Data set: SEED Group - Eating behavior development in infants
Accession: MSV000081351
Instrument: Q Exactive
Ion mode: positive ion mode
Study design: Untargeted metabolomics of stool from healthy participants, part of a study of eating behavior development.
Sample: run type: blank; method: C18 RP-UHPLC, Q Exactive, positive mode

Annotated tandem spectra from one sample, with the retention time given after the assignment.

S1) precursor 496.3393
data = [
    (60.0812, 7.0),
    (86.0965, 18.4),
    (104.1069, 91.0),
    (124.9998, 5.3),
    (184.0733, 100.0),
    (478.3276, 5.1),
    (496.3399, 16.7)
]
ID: Fragments are those of a lysophosphatidylcholine. Mass fits LPC 16:0, C24H50NO7P, as [M+H]+. RT = 6.3 min.
Peak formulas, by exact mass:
  m/z 60.0812 C3H10N+
  m/z 86.0965 C5H12N+
  m/z 104.1069 C5H14NO+
  m/z 124.9998 C2H6O4P+
  m/z 184.0733 C5H15NO4P+
  m/z 478.3276 C24H49NO6P+ (H2O lost)
  m/z 496.3399 precursor

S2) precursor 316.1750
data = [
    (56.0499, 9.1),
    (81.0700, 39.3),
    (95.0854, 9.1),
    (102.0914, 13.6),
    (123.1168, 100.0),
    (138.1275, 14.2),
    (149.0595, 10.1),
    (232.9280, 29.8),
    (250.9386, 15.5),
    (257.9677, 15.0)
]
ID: The ion is C15H26NO6+. (p = 0.97). RT = 4.4 min.
Peak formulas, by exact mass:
  m/z 81.0700 C6H9+
  m/z 95.0854 C7H11+
  m/z 123.1168 C9H15+
  m/z 149.0595 C9H9O2+

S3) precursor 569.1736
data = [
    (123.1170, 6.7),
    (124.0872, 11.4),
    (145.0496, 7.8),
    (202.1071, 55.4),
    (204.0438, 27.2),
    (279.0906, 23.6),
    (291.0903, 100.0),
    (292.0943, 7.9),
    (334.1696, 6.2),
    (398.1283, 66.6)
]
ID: Likely formula C25H28N8O4S2 ([M+H]+, ion C25H29N8O4S2+). (p = 0.90). RT = 3.8 min.
Peak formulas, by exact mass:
  m/z 123.1170 C9H15+
  m/z 124.0872 C6H10N3+
  m/z 145.0496 C6H9O4+
  m/z 202.1071 C9H16NO4+
  m/z 334.1696 C16H24N5OS+
  m/z 398.1283 C19H20N5O3S+
Candidates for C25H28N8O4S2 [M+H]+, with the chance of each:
  Cc1cc(C)nc(NS(=O)(=O)c2ccc(NCNc3ccc(S(=O)(=O)Nc4nc(C)cc(C)n4)cc3)cc2)n1 (in silico): 19%
  Cc1cc(NS(=O)(=O)c2ccc(NCNc3ccc(S(=O)(=O)Nc4cc(C)nc(C)n4)cc3)cc2)nc(C)n1 (in silico): 3%
  other: 78%

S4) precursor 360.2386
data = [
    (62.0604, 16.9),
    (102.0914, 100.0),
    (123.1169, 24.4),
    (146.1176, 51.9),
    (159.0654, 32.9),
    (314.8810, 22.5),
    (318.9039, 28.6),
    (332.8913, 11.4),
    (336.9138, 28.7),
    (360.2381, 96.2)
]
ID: Likely formula C18H33NO6 ([M+H]+, ion C18H34NO6+). (p = 0.93). RT = 2.5 min.
Peak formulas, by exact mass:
  m/z 62.0604 C2H8NO+
  m/z 102.0914 C5H12NO+
  m/z 123.1169 C9H15+
  m/z 146.1176 C7H16NO2+
  m/z 159.0654 C7H11O4+
  m/z 360.2381 precursor
Candidates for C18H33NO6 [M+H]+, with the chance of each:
  COC(=O)CCC(=O)OC1CC(C)(C)N(OCC(C)(C)O)C(C)(C)C1: 4%
  CC(C)(O)CON1C(C)(C)CC(OC(=O)CCCC(=O)O)CC1(C)C: 3%
  CC1(C)CC(O)CC(C)(C)N1CCOCCOC(=O)CCCC(=O)O (in silico): 3%
  other: 90%

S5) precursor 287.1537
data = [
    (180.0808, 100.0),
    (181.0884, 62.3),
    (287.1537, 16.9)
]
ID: Likely formula C20H18N2 ([M+H]+, ion C20H19N2+). (p = 0.72). RT = 6.6 min.
Peak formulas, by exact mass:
  m/z 180.0808 C13H10N+
  m/z 181.0884 C13H11N+•
  m/z 287.1537 precursor

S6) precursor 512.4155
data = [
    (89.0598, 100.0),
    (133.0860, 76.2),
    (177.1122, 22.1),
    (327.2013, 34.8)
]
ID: Likely formula C26H54O8 ([M+NH4]+, ion C26H58NO8+). Likely class: Organooxygen compounds. (p = 0.96). RT = 6.8 min.
Peak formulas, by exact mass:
  m/z 89.0598 C4H9O2+
  m/z 133.0860 C6H13O3+
  m/z 177.1122 C8H17O4+
  m/z 327.2013 C14H31O8+
Candidates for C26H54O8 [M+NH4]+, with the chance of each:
  Dodecylheptaglycol, CCCCCCCCCCCCOCCOCCOCCOCCOCCOCCOCCO: 30%
  CCCCCCCCCCC(C)OCCOCCOCCOCCOCCOCCOCCO (in silico): 5%
  other: 65%

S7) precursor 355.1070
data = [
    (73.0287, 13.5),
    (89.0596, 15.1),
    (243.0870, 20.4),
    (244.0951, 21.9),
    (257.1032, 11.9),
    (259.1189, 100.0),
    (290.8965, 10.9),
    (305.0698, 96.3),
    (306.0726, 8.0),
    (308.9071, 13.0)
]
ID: Likely formula C14H18N4O5S ([M+H]+, ion C14H19N4O5S+). (p = 0.95). RT = 4.0 min.
Peak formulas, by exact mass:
  m/z 73.0287 C3H5O2+
  m/z 89.0596 C4H9O2+
  m/z 243.0870 C12H11N4O2+
  m/z 244.0951 C12H12N4O2+•
  m/z 257.1032 C13H13N4O2+ (CH6O3S lost)
  m/z 259.1189 C13H15N4O2+ (CH4O3S lost)
  m/z 305.0698 C13H13N4O3S+ (CH6O2 lost)

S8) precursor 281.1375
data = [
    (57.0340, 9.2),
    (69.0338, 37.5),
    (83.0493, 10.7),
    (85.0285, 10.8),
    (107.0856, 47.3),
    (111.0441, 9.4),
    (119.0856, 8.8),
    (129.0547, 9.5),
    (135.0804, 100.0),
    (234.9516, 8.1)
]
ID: The ion is C15H21O5+. (p = 1.00). RT = 5.5 min.
Peak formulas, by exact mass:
  m/z 57.0340 C3H5O+
  m/z 69.0338 C4H5O+
  m/z 83.0493 C5H7O+
  m/z 85.0285 C4H5O2+
  m/z 107.0856 C8H11+
  m/z 111.0441 C6H7O2+
  m/z 119.0856 C9H11+
  m/z 129.0547 C6H9O3+
  m/z 135.0804 C9H11O+
Candidates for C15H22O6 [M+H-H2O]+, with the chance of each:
  Cc1ccc(C2OC(CO)C(O)C(C(O)CO)O2)cc1C: 27%
  Cc1ccc(C2OCC(O)C(C(O)C(O)CO)O2)cc1C: 9%
  Cc1ccc(C2OCC(O)C(C(O)C(O)CO)O2)c(C)c1: 7%
  other: 57%

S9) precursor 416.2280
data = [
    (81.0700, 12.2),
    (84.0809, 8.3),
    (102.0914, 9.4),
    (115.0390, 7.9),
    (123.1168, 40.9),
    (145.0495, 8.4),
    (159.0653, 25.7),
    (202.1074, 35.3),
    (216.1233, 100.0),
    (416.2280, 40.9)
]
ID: Likely formula C20H33NO8 ([M+H]+, ion C20H34NO8+). (p = 0.96). RT = 2.7 min.
Peak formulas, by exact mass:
  m/z 81.0700 C6H9+
  m/z 84.0809 C5H10N+
  m/z 102.0914 C5H12NO+
  m/z 115.0390 C5H7O3+
  m/z 123.1168 C9H15+
  m/z 145.0495 C6H9O4+
  m/z 159.0653 C7H11O4+
  m/z 202.1074 C9H16NO4+
  m/z 216.1233 C10H18NO4+
  m/z 416.2280 precursor

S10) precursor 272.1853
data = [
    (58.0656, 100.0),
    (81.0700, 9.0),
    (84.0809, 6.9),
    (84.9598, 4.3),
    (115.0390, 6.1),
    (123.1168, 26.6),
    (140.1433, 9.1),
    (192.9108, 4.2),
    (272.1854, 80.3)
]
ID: Likely formula C14H25NO4 ([M+H]+, ion C14H26NO4+). (p = 0.97). RT = 2.2 min.
Peak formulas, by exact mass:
  m/z 58.0656 C3H8N+
  m/z 81.0700 C6H9+
  m/z 84.0809 C5H10N+
  m/z 115.0390 C5H7O3+
  m/z 123.1168 C9H15+
  m/z 140.1433 C9H18N+
  m/z 272.1854 precursor
Candidates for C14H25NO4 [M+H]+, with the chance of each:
  COC(=O)CCC(=O)OC1CC(C)(C)NC(C)(C)C1: 25%
  CC1(C)CC(OC(=O)CCCC(=O)O)CC(C)(C)N1: 23%
  CC(CC(=O)OC1CC(C)(C)NC(C)(C)C1)C(=O)O: 4%
  other: 48%

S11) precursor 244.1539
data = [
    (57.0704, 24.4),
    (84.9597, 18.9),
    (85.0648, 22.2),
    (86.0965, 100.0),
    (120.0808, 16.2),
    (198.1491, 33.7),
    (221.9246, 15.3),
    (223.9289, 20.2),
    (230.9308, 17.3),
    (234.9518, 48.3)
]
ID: The ion is C12H22NO4+. Likely class: Carboxylic acids and derivatives. (p = 1.00). RT = 1.8 min.
Peak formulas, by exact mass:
  m/z 57.0704 C4H9+
  m/z 85.0648 C5H9O+
  m/z 86.0965 C5H12N+
  m/z 120.0808 C8H10N+
  m/z 198.1491 C11H20NO2+ (CH2O2 lost)

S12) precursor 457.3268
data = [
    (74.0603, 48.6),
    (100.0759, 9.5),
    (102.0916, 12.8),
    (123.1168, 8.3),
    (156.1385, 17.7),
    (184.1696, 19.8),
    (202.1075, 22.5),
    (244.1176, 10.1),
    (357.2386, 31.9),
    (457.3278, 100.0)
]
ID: Likely formula C24H44N2O6 ([M+H]+, ion C24H45N2O6+). Likely class: Piperidines. (p = 0.99). RT = 2.8 min.
Peak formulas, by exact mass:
  m/z 74.0603 C3H8NO+
  m/z 100.0759 C5H10NO+
  m/z 102.0916 C5H12NO+
  m/z 123.1168 C9H15+
  m/z 156.1385 C9H18NO+
  m/z 184.1696 C11H22NO+
  m/z 202.1075 C9H16NO4+
  m/z 244.1176 C11H18NO5+
  m/z 357.2386 C18H33N2O5+
  m/z 457.3278 precursor
Candidates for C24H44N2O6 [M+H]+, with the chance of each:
  CC1(C)CC(O)CC(C)(C)N1OC(=O)CCCCC(=O)ON1C(C)(C)CC(O)CC1(C)C: 11%
  CCON1C(C)(C)CC(OC(=O)CCC(=O)OC2CC(C)(C)N(O)C(C)(C)C2)CC1(C)C: 8%
  CC1(C)CC(OC(=O)CCC(=O)OCCN2C(C)(C)CC(O)CC2(C)C)CC(C)(C)N1O (in silico): 6%
  CCC(CC(=O)OC1CC(C)(C)N(O)C(C)(C)C1)C(=O)OC1CC(C)(C)N(O)C(C)(C)C1: 6%
  other: 69%

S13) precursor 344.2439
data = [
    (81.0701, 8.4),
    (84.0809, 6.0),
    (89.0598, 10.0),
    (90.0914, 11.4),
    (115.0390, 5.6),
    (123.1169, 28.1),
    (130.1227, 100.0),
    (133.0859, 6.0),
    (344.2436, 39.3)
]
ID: Likely formula C18H33NO5 ([M+H]+, ion C18H34NO5+). (p = 0.93). RT = 3.0 min.
Peak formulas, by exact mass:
  m/z 81.0701 C6H9+
  m/z 84.0809 C5H10N+
  m/z 90.0914 C4H12NO+
  m/z 115.0390 C5H7O3+
  m/z 123.1169 C9H15+
  m/z 130.1227 C7H16NO+
  m/z 344.2436 precursor

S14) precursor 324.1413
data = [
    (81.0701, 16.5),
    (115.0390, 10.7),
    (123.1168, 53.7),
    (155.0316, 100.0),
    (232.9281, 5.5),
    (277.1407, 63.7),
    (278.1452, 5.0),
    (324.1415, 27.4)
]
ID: Likely formula C14H23NO6 ([M+Na]+, ion C14H23NNaO6+). (p = 0.97). RT = 5.5 min.
Peak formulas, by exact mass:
  m/z 81.0701 C6H9+
  m/z 115.0390 C5H7O3+
  m/z 123.1168 C9H15+
  m/z 155.0316 C5H8NaO4+
  m/z 324.1415 precursor

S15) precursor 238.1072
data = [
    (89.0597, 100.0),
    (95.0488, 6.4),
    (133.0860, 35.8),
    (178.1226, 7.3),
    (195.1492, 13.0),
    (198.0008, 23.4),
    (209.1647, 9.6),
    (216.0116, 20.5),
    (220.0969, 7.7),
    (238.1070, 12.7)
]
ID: The ion is C12H16NO4+. (p = 1.00). RT = 4.6 min.
Peak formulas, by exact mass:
  m/z 89.0597 C4H9O2+
  m/z 95.0488 C6H7O+
  m/z 133.0860 C6H13O3+
  m/z 220.0969 C12H14NO3+ (H2O lost)
  m/z 238.1070 precursor

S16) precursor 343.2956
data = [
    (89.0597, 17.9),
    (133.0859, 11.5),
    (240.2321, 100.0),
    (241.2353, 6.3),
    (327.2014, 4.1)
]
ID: [M]+ of C19H39N2O3. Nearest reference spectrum Lauramidopropyl betaine, CCCCCCCCCCCC(=O)NCCC[N+](C)(C)CC(=O)O; the fit is partial, so an isomer is as likely. Branching and double-bond position are not determined by this spectrum. RT = 5.0 min.
Peak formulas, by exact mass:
  m/z 240.2321 C15H30NO+

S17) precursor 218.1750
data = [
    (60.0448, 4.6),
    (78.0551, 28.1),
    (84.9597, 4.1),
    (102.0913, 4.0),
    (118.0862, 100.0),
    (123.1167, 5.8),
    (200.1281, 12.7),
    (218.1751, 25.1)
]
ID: Likely formula C11H23NO3 ([M+H]+, ion C11H24NO3+). (p = 0.97). RT = 0.4 min.
Peak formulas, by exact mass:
  m/z 60.0448 C2H6NO+
  m/z 78.0551 C2H8NO2+
  m/z 102.0913 C5H12NO+
  m/z 118.0862 C5H12NO2+
  m/z 123.1167 C9H15+ (C2H9NO3 lost)
  m/z 218.1751 precursor

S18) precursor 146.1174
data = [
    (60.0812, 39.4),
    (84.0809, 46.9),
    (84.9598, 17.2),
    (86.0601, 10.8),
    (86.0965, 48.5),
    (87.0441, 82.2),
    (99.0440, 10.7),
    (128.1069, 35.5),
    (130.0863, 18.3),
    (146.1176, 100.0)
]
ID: The ion is C7H16NO2+. (p = 1.00). RT = 0.3 min.
Peak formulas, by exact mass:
  m/z 60.0812 C3H10N+ (C4H6O2 lost)
  m/z 84.0809 C5H10N+ (C2H6O2 lost)
  m/z 86.0601 C4H8NO+ (C3H8O lost)
  m/z 86.0965 C5H12N+ (C2H4O2 lost)
  m/z 87.0441 C4H7O2+ (C3H9N lost)
  m/z 128.1069 C7H14NO+ (H2O lost)
  m/z 130.0863 C6H12NO2+ (CH4 lost)
  m/z 146.1176 precursor

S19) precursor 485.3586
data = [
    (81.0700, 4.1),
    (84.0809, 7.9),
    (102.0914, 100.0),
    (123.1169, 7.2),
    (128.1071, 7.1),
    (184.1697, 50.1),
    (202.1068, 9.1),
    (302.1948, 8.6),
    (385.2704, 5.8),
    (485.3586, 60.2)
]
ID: Likely formula C26H48N2O6 ([M+H]+, ion C26H49N2O6+). Likely class: Piperidines. (p = 0.98). RT = 2.1 min.
Peak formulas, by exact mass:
  m/z 81.0700 C6H9+
  m/z 84.0809 C5H10N+
  m/z 102.0914 C5H12NO+
  m/z 123.1169 C9H15+
  m/z 128.1071 C7H14NO+
  m/z 184.1697 C11H22NO+
  m/z 202.1068 C9H16NO4+
  m/z 302.1948 C15H28NO5+
  m/z 385.2704 C20H37N2O5+
  m/z 485.3586 precursor
Candidates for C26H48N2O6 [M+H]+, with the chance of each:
  CC1(C)CC(OC(=O)CCC(=O)OC2CC(C)(C)N(CCO)C(C)(C)C2)CC(C)(C)N1CCO: 49%
  CCON1C(C)(C)CC(OC(=O)CCC(=O)OC2CC(C)(C)N(OCC)C(C)(C)C2)CC1(C)C: 5%
  other: 46%

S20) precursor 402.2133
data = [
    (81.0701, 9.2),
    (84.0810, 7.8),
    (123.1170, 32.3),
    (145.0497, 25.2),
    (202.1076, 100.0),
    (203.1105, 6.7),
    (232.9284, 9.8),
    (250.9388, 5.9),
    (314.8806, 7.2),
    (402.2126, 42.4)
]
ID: Likely formula C19H31NO8 ([M+H]+, ion C19H32NO8+). Likely class: Carboxylic acids and derivatives. (p = 0.97). RT = 2.0 min.
Peak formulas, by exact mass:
  m/z 81.0701 C6H9+
  m/z 84.0810 C5H10N+
  m/z 123.1170 C9H15+
  m/z 145.0497 C6H9O4+
  m/z 202.1076 C9H16NO4+
  m/z 402.2126 precursor
Candidates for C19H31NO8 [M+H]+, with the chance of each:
  CC1(C)CC(OC(=O)CCC(=O)O)CC(C)(C)N1CCOC(=O)CCC(=O)O (in silico): 22%
  other: 78%

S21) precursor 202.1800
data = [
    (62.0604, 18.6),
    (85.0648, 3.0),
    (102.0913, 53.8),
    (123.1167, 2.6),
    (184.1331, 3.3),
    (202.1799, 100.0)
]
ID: C11H23NO2, seen as [M+H]+. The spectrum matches 4-Hydroxy-1-(2-hydroxyethyl)-2,2,6,6-tetramethylpiperidine, CC1(C)CC(O)CC(C)(C)N1CCO (MSI level 2). Regioisomers cannot be ruled out by MS2. RT = 0.3 min.
Peak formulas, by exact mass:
  m/z 62.0604 C2H8NO+
  m/z 85.0648 C5H9O+
  m/z 102.0913 C5H12NO+
  m/z 123.1167 C9H15+ (C2H9NO2 lost)
  m/z 202.1799 precursor

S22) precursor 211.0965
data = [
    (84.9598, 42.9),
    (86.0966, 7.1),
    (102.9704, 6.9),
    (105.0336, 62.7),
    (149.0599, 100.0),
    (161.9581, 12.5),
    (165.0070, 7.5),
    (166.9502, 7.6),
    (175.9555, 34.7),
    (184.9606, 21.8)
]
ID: The ion is C11H15O4+. (p = 0.91). RT = 3.4 min.
Peak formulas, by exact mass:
  m/z 105.0336 C7H5O+
  m/z 149.0599 C9H9O2+ (C2H6O2 lost)
Candidates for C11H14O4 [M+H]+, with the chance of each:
  2-(2-Hydroxyethoxy)ethyl benzoate, O=C(OCCOCCO)c1ccccc1: 15%
  other: 85%

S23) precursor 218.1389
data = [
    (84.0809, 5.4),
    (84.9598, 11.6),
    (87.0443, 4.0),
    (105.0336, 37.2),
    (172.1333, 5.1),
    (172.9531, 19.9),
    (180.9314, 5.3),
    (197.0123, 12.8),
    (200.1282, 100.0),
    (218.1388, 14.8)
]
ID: The ion is C10H20NO4+. (p = 1.00). RT = 5.7 min.
Peak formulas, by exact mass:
  m/z 84.0809 C5H10N+
  m/z 87.0443 C4H7O2+
  m/z 105.0336 C7H5O+
  m/z 172.1333 C9H18NO2+ (CH2O2 lost)
  m/z 200.1282 C10H18NO3+ (H2O lost)
  m/z 218.1388 precursor

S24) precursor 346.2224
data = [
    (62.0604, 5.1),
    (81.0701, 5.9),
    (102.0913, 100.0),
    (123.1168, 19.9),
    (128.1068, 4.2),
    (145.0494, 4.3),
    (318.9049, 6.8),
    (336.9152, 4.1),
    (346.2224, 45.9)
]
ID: Likely formula C17H31NO6 ([M+H]+, ion C17H32NO6+). (p = 0.98). RT = 1.1 min.
Peak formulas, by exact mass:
  m/z 62.0604 C2H8NO+
  m/z 81.0701 C6H9+
  m/z 102.0913 C5H12NO+
  m/z 123.1168 C9H15+
  m/z 128.1068 C7H14NO+
  m/z 145.0494 C6H9O4+
  m/z 346.2224 precursor
Candidates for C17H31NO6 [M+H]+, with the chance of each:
  CC1(C)CC(OC(=O)CCC(=O)OCCO)CC(C)(C)N1CCO (in silico): 16%
  CC1(C)CC(OCCOC(=O)CCC(=O)O)CC(C)(C)N1CCO (in silico): 5%
  other: 79%

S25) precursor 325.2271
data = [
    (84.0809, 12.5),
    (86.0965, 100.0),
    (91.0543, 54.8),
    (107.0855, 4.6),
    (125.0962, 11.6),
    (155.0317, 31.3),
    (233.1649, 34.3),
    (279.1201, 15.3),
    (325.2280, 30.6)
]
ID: Tentative: Denatonium (C21H29N2O, [M]+), c1ccc(C[N+](CC)(CC)CC(=O)Nc2c(C)cccc2C)cc1, or a close isomer. RT = 4.2 min.
Peak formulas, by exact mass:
  m/z 84.0809 C5H10N+
  m/z 86.0965 C5H12N+
  m/z 91.0543 C7H7+
  m/z 233.1649 C14H21N2O+ (C7H8 lost)
  m/z 325.2280 precursor

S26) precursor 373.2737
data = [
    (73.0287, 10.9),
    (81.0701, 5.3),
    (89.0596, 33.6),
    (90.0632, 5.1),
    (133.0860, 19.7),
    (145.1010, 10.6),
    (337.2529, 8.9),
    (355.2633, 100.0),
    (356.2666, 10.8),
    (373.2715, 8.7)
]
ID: cholic acid, CC(CCC(=O)O)C1CCC2C3C(O)CC4CC(O)CCC4(C)C3CC(O)C12C or a close isomer (C24H40O5, [M+H-2H2O]+). (p = 0.93). RT = 4.9 min.
Peak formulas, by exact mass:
  m/z 73.0287 C3H5O2+
  m/z 81.0701 C6H9+
  m/z 145.1010 C11H13+
  m/z 337.2529 C24H33O+ (2 H2O lost)
  m/z 355.2633 C24H35O2+ (H2O lost)
  m/z 373.2715 precursor
Candidates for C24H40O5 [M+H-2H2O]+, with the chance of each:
  cholic acid, CC(CCC(=O)O)C1CCC2C3C(O)CC4CC(O)CCC4(C)C3CC(O)C12C: 45%
  CC(CCC(=O)O)C1CC2C3C(O)CC4CC(O)CCC4(C)C3CC(O)C2(C)C1: 4%
  3alpha,12alpha,15alpha-Trihydroxy-5beta-cholan-24-oic Acid, CC(CCC(=O)O)C1CC(O)C2C3CCC4CC(O)CCC4(C)C3CC(O)C12C: 4%
  Cygnocholic acid, CC(CCC(=O)O)C1CC(O)C2C3C(O)CC4CC(O)CCC4(C)C3CCC12C: 3%
  other: 44%

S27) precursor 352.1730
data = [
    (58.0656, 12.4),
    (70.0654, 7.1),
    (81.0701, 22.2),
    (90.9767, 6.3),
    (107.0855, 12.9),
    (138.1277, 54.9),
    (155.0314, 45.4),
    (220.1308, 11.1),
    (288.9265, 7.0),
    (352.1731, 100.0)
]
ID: Likely formula C16H27NO6 ([M+Na]+, ion C16H27NNaO6+). (p = 0.98). RT = 5.2 min.
Peak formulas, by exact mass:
  m/z 58.0656 C3H8N+
  m/z 70.0654 C4H8N+
  m/z 81.0701 C6H9+
  m/z 107.0855 C8H11+
  m/z 138.1277 C9H16N+
  m/z 155.0314 C5H8NaO4+
  m/z 220.1308 C11H19NNaO2+
  m/z 352.1731 precursor

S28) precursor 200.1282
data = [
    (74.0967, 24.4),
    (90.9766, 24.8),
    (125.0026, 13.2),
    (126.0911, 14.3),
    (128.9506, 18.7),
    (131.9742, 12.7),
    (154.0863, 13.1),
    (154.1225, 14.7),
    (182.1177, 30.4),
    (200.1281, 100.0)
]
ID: The ion is C10H18NO3+. (p = 0.99). RT = 6.8 min.
Peak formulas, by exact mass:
  m/z 74.0967 C4H12N+
  m/z 126.0911 C7H12NO+ (C3H6O2 lost)
  m/z 154.0863 C8H12NO2+ (C2H6O lost)
  m/z 154.1225 C9H16NO+ (CH2O2 lost)
  m/z 182.1177 C10H16NO2+ (H2O lost)
  m/z 200.1281 precursor

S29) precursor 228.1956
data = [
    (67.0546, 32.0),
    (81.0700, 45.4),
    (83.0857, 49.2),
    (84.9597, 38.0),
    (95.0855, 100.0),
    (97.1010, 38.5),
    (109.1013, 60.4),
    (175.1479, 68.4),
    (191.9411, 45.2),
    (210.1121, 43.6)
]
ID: The ion is C13H26NO2+. (p = 1.00). RT = 4.7 min.
Peak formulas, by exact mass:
  m/z 67.0546 C5H7+
  m/z 81.0700 C6H9+
  m/z 83.0857 C6H11+
  m/z 95.0855 C7H11+
  m/z 97.1010 C7H13+
  m/z 109.1013 C8H13+
  m/z 175.1479 C13H19+ (2 H2O + NH3 lost)

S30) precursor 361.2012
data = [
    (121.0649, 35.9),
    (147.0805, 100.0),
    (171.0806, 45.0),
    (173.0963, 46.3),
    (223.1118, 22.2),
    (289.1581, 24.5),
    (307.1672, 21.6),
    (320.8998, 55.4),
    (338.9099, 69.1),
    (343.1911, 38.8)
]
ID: Likely formula C21H28O5 ([M+H]+, ion C21H29O5+). (p = 0.98). RT = 3.8 min.
Peak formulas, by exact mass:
  m/z 121.0649 C8H9O+
  m/z 147.0805 C10H11O+
  m/z 171.0806 C12H11O+
  m/z 173.0963 C12H13O+
  m/z 289.1581 C21H21O+ (H8O4 lost)
  m/z 343.1911 C21H27O4+ (H2O lost)
Candidates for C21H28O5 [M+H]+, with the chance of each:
  prednisolone, CC12C=CC(=O)C=C1CCC1C2C(O)CC2(C)C1CCC2(O)C(=O)CO: 23%
  CC12C=CC(=O)C=C1C(O)CC1C2CCC2(C)C1CCC2(O)C(=O)CO: 4%
  CC12C=CC(=O)C=C1CCC1C2CCC2(C)C(O)(C(=O)CO)CCC12O: 3%
  other: 70%

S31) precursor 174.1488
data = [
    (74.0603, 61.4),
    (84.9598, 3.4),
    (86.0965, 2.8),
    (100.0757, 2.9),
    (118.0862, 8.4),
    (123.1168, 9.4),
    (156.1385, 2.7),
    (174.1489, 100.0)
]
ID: Level 3: C9H19NO2 | [M+H]+ | CC1(C)CC(O)CC(C)(C)N1O or isomer. RT = 0.6 min.
Peak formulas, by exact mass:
  m/z 74.0603 C3H8NO+
  m/z 100.0757 C5H10NO+ (C4H10O lost)
  m/z 118.0862 C5H12NO2+ (C4H8 lost)
  m/z 174.1489 precursor

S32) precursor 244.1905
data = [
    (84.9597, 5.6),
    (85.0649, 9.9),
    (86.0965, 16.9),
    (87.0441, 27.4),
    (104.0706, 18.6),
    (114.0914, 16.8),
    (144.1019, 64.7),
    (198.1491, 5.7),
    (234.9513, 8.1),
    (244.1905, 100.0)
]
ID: Likely formula C13H25NO3 ([M+H]+, ion C13H26NO3+). (p = 0.91). RT = 0.5 min.
Peak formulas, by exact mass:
  m/z 85.0649 C5H9O+
  m/z 86.0965 C5H12N+
  m/z 87.0441 C4H7O2+
  m/z 104.0706 C4H10NO2+
  m/z 114.0914 C6H12NO+
  m/z 144.1019 C7H14NO2+
  m/z 198.1491 C11H20NO2+ (C2H6O lost)
  m/z 244.1905 precursor
Candidates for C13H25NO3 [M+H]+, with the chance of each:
  CC(=O)OCCN1C(C)(C)CC(O)CC1(C)C (in silico): 13%
  CC1(C)CC(O)CC(C)(C)N1CCCC(=O)O: 6%
  other: 81%

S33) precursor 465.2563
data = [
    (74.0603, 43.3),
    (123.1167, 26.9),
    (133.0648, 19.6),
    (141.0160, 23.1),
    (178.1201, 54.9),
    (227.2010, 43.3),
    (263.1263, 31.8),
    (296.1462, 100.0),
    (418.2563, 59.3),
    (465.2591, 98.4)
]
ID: Likely formula C22H38N2O7 ([M+Na]+, ion C22H38N2NaO7+). (p = 0.96). RT = 5.0 min.
Peak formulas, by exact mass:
  m/z 74.0603 C3H8NO+
  m/z 123.1167 C9H15+
  m/z 133.0648 C9H9O+
  m/z 141.0160 C4H6NaO4+
  m/z 178.1201 C9H17NNaO+
  m/z 227.2010 C14H27O2+
  m/z 263.1263 C13H20NaO4+
  m/z 296.1462 C13H23NNaO5+
  m/z 465.2591 precursor

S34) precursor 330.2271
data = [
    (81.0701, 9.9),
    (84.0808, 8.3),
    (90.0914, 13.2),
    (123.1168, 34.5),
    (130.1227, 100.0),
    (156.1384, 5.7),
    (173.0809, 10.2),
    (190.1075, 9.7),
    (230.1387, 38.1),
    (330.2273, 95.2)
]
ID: Likely formula C17H31NO5 ([M+H]+, ion C17H32NO5+). (p = 0.98). RT = 2.4 min.
Peak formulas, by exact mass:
  m/z 81.0701 C6H9+
  m/z 84.0808 C5H10N+
  m/z 90.0914 C4H12NO+
  m/z 123.1168 C9H15+
  m/z 130.1227 C7H16NO+
  m/z 156.1384 C9H18NO+
  m/z 173.0809 C8H13O4+
  m/z 190.1075 C8H16NO4+
  m/z 230.1387 C11H20NO4+
  m/z 330.2273 precursor

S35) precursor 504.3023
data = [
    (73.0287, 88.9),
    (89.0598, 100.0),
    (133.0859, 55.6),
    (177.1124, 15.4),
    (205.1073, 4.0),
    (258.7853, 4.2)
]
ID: Likely formula C21H42O12 ([M+NH4]+, ion C21H46NO12+). Likely class: Carboxylic acids and derivatives. (p = 0.93). RT = 3.0 min.
Peak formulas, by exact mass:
  m/z 73.0287 C3H5O2+
  m/z 89.0598 C4H9O2+
  m/z 133.0859 C6H13O3+
  m/z 177.1124 C8H17O4+
  m/z 205.1073 C9H17O5+

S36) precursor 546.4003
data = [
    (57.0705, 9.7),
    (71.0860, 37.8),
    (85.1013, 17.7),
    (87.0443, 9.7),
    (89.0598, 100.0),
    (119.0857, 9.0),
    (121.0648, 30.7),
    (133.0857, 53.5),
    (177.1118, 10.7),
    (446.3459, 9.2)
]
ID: Likely formula C29H52O8 ([M+NH4]+, ion C29H56NO8+). (p = 0.95). RT = 6.8 min.
Peak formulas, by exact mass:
  m/z 57.0705 C4H9+
  m/z 71.0860 C5H11+
  m/z 85.1013 C6H13+
  m/z 87.0443 C4H7O2+
  m/z 119.0857 C9H11+
  m/z 121.0648 C8H9O+
  m/z 446.3459 C24H48NO6+
Candidates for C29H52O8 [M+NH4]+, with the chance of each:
  CCCCCCCCCc1ccc(OCCOCCOCCOCCOCCOCCOCCO)cc1: 49%
  CCCCCCC(C)(C)c1ccc(OCCOCCOCCOCCOCCOCCOCCO)cc1: 6%
  CCC(C)CCC(CC)c1ccc(OCCOCCOCCOCCOCCOCCOCCO)cc1: 5%
  CC(C)CCCCCCc1ccc(OCCOCCOCCOCCOCCOCCOCCO)cc1: 3%
  other: 37%

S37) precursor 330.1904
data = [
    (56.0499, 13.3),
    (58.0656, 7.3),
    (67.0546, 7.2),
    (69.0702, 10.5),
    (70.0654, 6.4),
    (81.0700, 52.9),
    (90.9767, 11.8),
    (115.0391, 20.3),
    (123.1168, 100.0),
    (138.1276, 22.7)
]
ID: Likely formula C16H27NO6 ([M+H]+, ion C16H28NO6+). Likely class: Fatty Acyls. (p = 0.97). RT = 5.2 min.
Peak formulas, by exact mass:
  m/z 56.0499 C3H6N+
  m/z 58.0656 C3H8N+
  m/z 67.0546 C5H7+
  m/z 69.0702 C5H9+
  m/z 70.0654 C4H8N+
  m/z 81.0700 C6H9+
  m/z 115.0391 C5H7O3+
  m/z 123.1168 C9H15+
  m/z 138.1276 C9H16N+
